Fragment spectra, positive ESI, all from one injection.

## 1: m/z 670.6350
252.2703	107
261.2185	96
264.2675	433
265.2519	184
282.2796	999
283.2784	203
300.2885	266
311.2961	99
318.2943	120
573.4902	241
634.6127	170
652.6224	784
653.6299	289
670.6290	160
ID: Likely formula C41H83NO5 ([M+H]+, ion C41H84NO5+). Elutes at 627 s.
Fragment ions: 261.2185: C18H29O+; 264.2675: C18H34N+; 265.2519: C18H33O+; 282.2796: C18H36NO+; 300.2885: C18H38NO2+; 318.2943: C18H40NO3+; 634.6127: C41H80NO3+; 652.6224: C41H82NO4+; 670.6290: precursor

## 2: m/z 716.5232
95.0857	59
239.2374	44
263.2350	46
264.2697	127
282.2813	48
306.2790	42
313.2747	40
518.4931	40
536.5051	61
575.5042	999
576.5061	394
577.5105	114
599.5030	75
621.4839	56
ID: Fragments are those of a phosphatidylethanolamine. Mass fits PE 34:2, C39H74NO8P, as [M+H]+. Sum composition; the individual chains are not resolved. Elutes at 615 s.
Fragment ions: 95.0857: C7H11+; 239.2374: C16H31O+; 263.2350: C18H31O+; 264.2697: C18H34N+; 306.2790: C20H36NO+; 518.4931: C34H64NO2+; 575.5042: C37H67O4+; 621.4839: C34H70O7P+

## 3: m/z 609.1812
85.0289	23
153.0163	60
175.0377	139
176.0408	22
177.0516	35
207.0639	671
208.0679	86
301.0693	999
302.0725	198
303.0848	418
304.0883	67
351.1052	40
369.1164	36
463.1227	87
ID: Ion formula C28H33O15+; adduct and structure open. Elutes at 265 s.
Fragment ions: 153.0163: C7H5O4+; 175.0377: C10H7O3+; 207.0639: C11H11O4+; 301.0693: C16H13O6+; 303.0848: C16H15O6+; 351.1052: C17H19O8+; 463.1227: C22H23O11+

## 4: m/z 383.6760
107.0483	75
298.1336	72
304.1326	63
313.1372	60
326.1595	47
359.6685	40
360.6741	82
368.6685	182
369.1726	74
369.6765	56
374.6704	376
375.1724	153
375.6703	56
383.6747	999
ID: Not annotated. Elutes at 288 s.

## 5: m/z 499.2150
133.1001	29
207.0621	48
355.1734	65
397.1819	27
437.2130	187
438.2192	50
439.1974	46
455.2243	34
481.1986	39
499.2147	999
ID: Likely formula C22H36O11 ([M+Na]+, ion C22H36NaO11+). Class: Saccharolipids. Elutes at 265 s.
Fragment ions: 133.1001: C10H13+; 437.2130: C21H34NaO8+; 439.1974: C22H31O9+; 455.2243: C21H36NaO9+; 481.1986: C22H34NaO10+; 499.2147: precursor
Candidates for C22H36O11 [M+Na]+, with the chance of each: 21% CC(O)(CC(=O)O)CC(=O)OCC1OC(OC2CC3C(O)CC2(C)C3(C)C)C(O)C(O)C1O; 79% not listed

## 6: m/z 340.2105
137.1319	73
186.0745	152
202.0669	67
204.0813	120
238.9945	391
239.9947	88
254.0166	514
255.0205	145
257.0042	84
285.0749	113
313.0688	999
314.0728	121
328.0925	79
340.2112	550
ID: Not annotated. Elutes at 337 s.

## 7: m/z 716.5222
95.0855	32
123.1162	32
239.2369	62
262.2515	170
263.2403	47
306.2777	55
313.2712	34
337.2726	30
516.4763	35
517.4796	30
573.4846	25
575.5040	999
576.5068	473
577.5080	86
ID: [M+H]+ of PE 34:2, C39H74NO8P (rule-based lipid annotation). Sum composition; the individual chains are not resolved. Elutes at 601 s.
Fragment ions: 239.2369: C16H31O+; 262.2515: C18H32N+; 306.2777: C20H36NO+; 575.5040: C37H67O4+

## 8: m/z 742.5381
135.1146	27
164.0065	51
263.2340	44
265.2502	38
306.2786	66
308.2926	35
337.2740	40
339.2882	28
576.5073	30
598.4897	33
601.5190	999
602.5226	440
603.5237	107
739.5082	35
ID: Lipid: PE 36:3 (C41H76NO8P, [M+H]+). Only the total of carbons and double bonds is known. Elutes at 584 s.
Fragment ions: 263.2340: C18H31O+; 306.2786: C20H36NO+; 601.5190: C39H69O4+

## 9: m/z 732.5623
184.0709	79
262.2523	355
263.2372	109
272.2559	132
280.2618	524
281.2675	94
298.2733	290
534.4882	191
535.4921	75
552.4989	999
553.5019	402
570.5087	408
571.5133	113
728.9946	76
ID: Likely formula C40H77NO10 ([M+H]+, ion C40H78NO10+). Class: Sphingolipids. Elutes at 577 s.
Fragment ions: 262.2523: C18H32N+; 263.2372: C18H31O+; 272.2559: C16H34NO2+; 280.2618: C18H34NO+; 298.2733: C18H36NO2+; 534.4882: C34H64NO3+; 552.4989: C34H66NO4+; 570.5087: C34H68NO5+

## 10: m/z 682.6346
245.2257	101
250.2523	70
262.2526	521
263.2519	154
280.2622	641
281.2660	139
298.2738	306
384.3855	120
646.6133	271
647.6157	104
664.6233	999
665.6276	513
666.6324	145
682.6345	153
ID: Likely formula C42H83NO5 ([M+H]+, ion C42H84NO5+). Class: Sphingolipids. Elutes at 597 s.
Fragment ions: 245.2257: C18H29+; 250.2523: C17H32N+; 262.2526: C18H32N+; 280.2622: C18H34NO+; 298.2738: C18H36NO2+; 384.3855: C24H50NO2+; 646.6133: C42H80NO3+; 664.6233: C42H82NO4+; 682.6345: precursor

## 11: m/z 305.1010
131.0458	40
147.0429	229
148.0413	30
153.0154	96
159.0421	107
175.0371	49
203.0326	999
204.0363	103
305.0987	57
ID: [M+H]+, C16H16O6, CC(C)(O)C(O)COc1c2ccoc2cc2oc(=O)ccc12, Oxypeucedanin [level 2]. Compound class: Phenylpropanoids and polyketides > Coumarins and derivatives. Elutes at 273 s.
Fragment ions: 147.0429: C9H7O2+; 159.0421: C10H7O2+; 175.0371: C10H7O3+; 203.0326: C11H7O4+ (piece *Oc1c2ccoc2cc2oc(=O)ccc12); 305.0987: precursor

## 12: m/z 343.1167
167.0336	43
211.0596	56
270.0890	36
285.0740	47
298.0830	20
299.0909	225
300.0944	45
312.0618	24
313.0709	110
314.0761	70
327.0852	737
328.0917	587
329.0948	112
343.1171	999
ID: Formula C19H18O6, ion [M+H]+. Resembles 5,7,3',4'-Tetramethoxyflavone (COc1cc(OC)c2c(=O)cc(-c3ccc(OC)c(OC)c3)oc2c1) but not peak for peak; possibly an isomer. (Flavonoids). Elutes at 325 s.
Fragment ions: 167.0336: C8H7O4+; 299.0909: C17H15O5+; 313.0709: C17H13O6+; 327.0852: C18H15O6+; 343.1171: precursor

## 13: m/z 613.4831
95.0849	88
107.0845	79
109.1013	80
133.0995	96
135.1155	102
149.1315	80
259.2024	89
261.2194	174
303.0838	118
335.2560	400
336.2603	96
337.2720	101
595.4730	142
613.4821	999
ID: Likely formula C39H64O5 ([M+H]+, ion C39H65O5+). Class: Glycerolipids. Elutes at 574 s.
Fragment ions: 95.0849: C7H11+; 107.0845: C8H11+; 109.1013: C8H13+; 133.0995: C10H13+; 135.1155: C10H15+; 149.1315: C11H17+; 259.2024: C18H27O+; 261.2194: C18H29O+; 335.2560: C21H35O3+; 337.2720: C21H37O3+; 595.4730: C39H63O4+; 613.4821: precursor

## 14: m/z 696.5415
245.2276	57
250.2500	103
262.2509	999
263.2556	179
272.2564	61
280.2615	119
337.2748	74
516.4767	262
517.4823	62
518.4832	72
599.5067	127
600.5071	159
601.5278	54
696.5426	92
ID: Likely formula C40H73NO8 ([M+H]+, ion C40H74NO8+). Class: Sphingolipids. Elutes at 599 s.
Fragment ions: 245.2276: C18H29+; 250.2500: C17H32N+; 262.2509: C18H32N+; 272.2564: C16H34NO2+; 280.2615: C18H34NO+; 516.4767: C34H62NO2+; 696.5426: precursor

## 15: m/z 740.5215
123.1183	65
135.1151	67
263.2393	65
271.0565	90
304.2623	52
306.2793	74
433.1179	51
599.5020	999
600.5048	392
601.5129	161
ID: phosphatidylethanolamine; PE 36:4; C41H74NO8P; [M+H]+. Elutes at 500 s.
Fragment ions: 135.1151: C10H15+; 304.2623: C20H34NO+; 306.2793: C20H36NO+; 599.5020: C39H67O4+

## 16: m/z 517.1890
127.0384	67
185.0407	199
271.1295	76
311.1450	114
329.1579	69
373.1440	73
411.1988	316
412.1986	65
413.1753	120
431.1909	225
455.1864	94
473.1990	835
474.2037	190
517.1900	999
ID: Likely formula C21H34O13 ([M+Na]+, ion C21H34NaO13+). Elutes at 279 s.
Fragment ions: 127.0384: C6H7O3+; 185.0407: C6H10NaO5+; 411.1988: C19H32NaO8+; 455.1864: C20H32NaO10+; 473.1990: C20H34NaO11+; 517.1900: precursor

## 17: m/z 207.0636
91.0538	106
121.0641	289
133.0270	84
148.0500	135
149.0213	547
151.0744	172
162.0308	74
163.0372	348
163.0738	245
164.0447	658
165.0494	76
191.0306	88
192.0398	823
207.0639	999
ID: Citropten, C11H10O4, [M+H]+, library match (level 2). SMILES COc1cc(OC)c2ccc(=O)oc2c1. Belongs to Phenylpropanoids and polyketides > Coumarins and derivatives. Elutes at 302 s.
Fragment ions: 121.0641: C8H9O+; 133.0270: C8H5O2+; 149.0213: C8H5O3+; 151.0744: C9H11O2+; 163.0372: C9H7O3+; 163.0738: C10H11O2+; 191.0306: C10H7O4+; 207.0639: precursor

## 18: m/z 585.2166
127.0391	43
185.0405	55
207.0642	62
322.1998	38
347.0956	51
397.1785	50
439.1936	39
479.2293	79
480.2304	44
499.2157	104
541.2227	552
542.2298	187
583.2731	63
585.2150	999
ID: Likely formula C25H38O14 ([M+Na]+, ion C25H38NaO14+). Elutes at 276 s.
Fragment ions: 127.0391: C6H7O3+; 185.0405: C6H10NaO5+; 207.0642: C11H11O4+; 541.2227: C24H38NaO12+; 585.2150: precursor

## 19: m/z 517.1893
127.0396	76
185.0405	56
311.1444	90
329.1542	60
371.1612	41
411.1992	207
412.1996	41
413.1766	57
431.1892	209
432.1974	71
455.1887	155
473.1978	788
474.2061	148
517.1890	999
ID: Likely formula C21H34O13 ([M+Na]+, ion C21H34NaO13+). Elutes at 275 s.
Fragment ions: 127.0396: C6H7O3+; 185.0405: C6H10NaO5+; 371.1612: C16H28NaO8+; 411.1992: C19H32NaO8+; 455.1887: C20H32NaO10+; 473.1978: C20H34NaO11+; 517.1890: precursor

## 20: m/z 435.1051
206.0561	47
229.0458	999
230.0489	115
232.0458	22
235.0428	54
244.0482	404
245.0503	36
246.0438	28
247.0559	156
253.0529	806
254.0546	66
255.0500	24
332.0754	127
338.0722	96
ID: Ion formula C22H20NaO8+; adduct and structure open. Elutes at 304 s.

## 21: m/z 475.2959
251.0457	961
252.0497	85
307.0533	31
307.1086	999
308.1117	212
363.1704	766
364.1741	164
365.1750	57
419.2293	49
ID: Likely formula C28H43O4P ([M+H]+, ion C28H44O4P+). Class: Organic phosphoric acids and derivatives. Elutes at 491 s.
Fragment ions: 307.1086: C16H20O4P+; 363.1704: C20H28O4P+; 419.2293: C24H36O4P+
Candidates for C28H43O4P [M+H]+, with the chance of each: 30% bis(2,4-ditert-butylphenyl) hydrogen phosphate, CC(C)(C)c1ccc(OP(=O)(O)Oc2ccc(C(C)(C)C)cc2C(C)(C)C)c(C(C)(C)C)c1; 7% bis(2,6-ditert-butylphenyl) hydrogen phosphate, CC(C)(C)c1cccc(C(C)(C)C)c1OP(=O)(O)Oc1c(C(C)(C)C)cccc1C(C)(C)C; 4% CC(C)(C)CC(C)(C)c1ccc(OP(=O)(O)Oc2ccc(C(C)(C)CC(C)(C)C)cc2)cc1; 3% bis(3,5-ditert-butylphenyl) hydrogen phosphate, CC(C)(C)c1cc(OP(=O)(O)Oc2cc(C(C)(C)C)cc(C(C)(C)C)c2)cc(C(C)(C)C)c1; 56% not listed

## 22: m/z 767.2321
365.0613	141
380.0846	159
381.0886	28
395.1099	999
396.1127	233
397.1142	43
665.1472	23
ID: Ion formula C40H40NaO14+; adduct and structure open. Class: Flavonoids. Elutes at 364 s.

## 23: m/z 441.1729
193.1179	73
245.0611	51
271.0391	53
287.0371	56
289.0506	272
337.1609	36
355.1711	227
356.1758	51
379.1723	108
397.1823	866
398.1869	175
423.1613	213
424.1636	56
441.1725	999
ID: Likely formula C19H30O10 ([M+Na]+, ion C19H30NaO10+). Elutes at 235 s.
Fragment ions: 193.1179: C10H18NaO2+; 271.0391: C9H12NaO8+; 355.1711: C16H28NaO7+; 379.1723: C18H28NaO7+; 397.1823: C18H30NaO8+; 423.1613: C19H28NaO9+; 441.1725: precursor
Candidates for C19H30O10 [M+Na]+, with the chance of each: 12% CC(C)C1=CC(OC2OC(COC(=O)CC(=O)O)C(O)C(O)C2O)C(C)(O)CC1; 8% C=CC(C)(O)CCC=C(C)COC1OC(COC(=O)CC(=O)O)C(O)C(O)C1O (in silico); 80% not listed

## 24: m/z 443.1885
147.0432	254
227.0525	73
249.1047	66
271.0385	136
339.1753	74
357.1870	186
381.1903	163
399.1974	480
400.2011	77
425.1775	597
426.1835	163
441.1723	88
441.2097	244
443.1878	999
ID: Likely formula C19H32O10 ([M+Na]+, ion C19H32NaO10+). Elutes at 250 s.
Fragment ions: 147.0432: C9H7O2+; 271.0385: C9H12NaO8+; 357.1870: C16H30NaO7+; 399.1974: C18H32NaO8+; 425.1775: C19H30NaO9+; 443.1878: precursor

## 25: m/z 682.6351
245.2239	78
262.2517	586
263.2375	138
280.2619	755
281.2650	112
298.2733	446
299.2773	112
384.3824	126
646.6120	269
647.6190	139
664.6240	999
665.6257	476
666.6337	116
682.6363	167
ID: Likely formula C42H83NO5 ([M+H]+, ion C42H84NO5+). Class: Sphingolipids. Elutes at 600 s.
Fragment ions: 245.2239: C18H29+; 262.2517: C18H32N+; 263.2375: C18H31O+; 280.2619: C18H34NO+; 298.2733: C18H36NO2+; 384.3824: C24H50NO2+; 646.6120: C42H80NO3+; 664.6240: C42H82NO4+; 682.6363: precursor

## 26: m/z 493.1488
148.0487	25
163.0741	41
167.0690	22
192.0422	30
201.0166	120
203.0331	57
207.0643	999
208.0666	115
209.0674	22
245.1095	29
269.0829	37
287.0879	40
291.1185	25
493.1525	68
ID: No confident match or formula. Elutes at 434 s.

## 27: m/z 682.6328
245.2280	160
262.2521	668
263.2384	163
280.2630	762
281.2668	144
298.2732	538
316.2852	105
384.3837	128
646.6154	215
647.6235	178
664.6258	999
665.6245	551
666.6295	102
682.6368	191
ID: Likely formula C42H83NO5 ([M+H]+, ion C42H84NO5+). Class: Sphingolipids. Elutes at 596 s.
Fragment ions: 262.2521: C18H32N+; 280.2630: C18H34NO+; 298.2732: C18H36NO2+; 316.2852: C18H38NO3+; 384.3837: C24H50NO2+; 646.6154: C42H80NO3+; 664.6258: C42H82NO4+; 682.6368: precursor

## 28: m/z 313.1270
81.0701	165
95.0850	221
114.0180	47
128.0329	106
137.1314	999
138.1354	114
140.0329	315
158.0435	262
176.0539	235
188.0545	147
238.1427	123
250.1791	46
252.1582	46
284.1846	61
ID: Unknown. Elutes at 241 s.

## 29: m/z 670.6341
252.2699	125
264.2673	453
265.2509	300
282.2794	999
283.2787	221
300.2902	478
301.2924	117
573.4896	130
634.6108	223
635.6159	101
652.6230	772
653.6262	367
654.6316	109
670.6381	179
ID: Likely formula C41H83NO5 ([M+H]+, ion C41H84NO5+). Elutes at 628 s.
Fragment ions: 264.2673: C18H34N+; 265.2509: C18H33O+; 282.2794: C18H36NO+; 300.2902: C18H38NO2+; 634.6108: C41H80NO3+; 652.6230: C41H82NO4+

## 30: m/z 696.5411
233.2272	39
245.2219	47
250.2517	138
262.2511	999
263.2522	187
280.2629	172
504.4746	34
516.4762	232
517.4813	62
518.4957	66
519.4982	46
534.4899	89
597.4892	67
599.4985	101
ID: Likely formula C40H73NO8 ([M+H]+, ion C40H74NO8+). Class: Sphingolipids. Elutes at 596 s.
Fragment ions: 245.2219: C18H29+; 250.2517: C17H32N+; 262.2511: C18H32N+; 280.2629: C18H34NO+; 516.4762: C34H62NO2+; 534.4899: C34H64NO3+; 597.4892: C39H65O4+; 599.4985: C39H67O4+

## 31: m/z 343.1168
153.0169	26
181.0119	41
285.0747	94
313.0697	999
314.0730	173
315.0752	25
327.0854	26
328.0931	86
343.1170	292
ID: [M+H]+, C19H18O6, COc1ccc(-c2cc(=O)c3c(OC)cc(OC)c(OC)c3o2)cc1, 6-Demethoxytangeretin [level 2]. Belongs to Flavonoids. Elutes at 331 s.
Fragment ions: 153.0169: C7H5O4+; 181.0119: C8H5O5+; 285.0747: C16H13O5+; 313.0697: C17H13O6+; 327.0854: C18H15O6+; 343.1170: precursor

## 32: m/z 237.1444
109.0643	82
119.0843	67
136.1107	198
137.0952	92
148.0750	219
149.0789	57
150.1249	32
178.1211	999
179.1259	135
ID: Unknown. Elutes at 328 s.

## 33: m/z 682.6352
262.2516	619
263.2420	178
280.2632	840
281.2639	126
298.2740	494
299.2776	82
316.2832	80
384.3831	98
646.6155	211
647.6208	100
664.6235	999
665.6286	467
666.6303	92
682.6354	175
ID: Likely formula C42H83NO5 ([M+H]+, ion C42H84NO5+). Class: Sphingolipids. Elutes at 563 s.
Fragment ions: 262.2516: C18H32N+; 280.2632: C18H34NO+; 298.2740: C18H36NO2+; 316.2832: C18H38NO3+; 384.3831: C24H50NO2+; 646.6155: C42H80NO3+; 664.6235: C42H82NO4+; 682.6354: precursor

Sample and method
Source given for the study: food metagenome
Mass spectrometer: maXis
Study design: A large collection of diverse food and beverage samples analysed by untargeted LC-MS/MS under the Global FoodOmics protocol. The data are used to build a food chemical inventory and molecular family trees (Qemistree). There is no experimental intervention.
Method: dilution 1x
Material: meyer lemon peel only; Organic, USA; washed; (Jimbos)
Study: GFOP - subsets - Qemistree
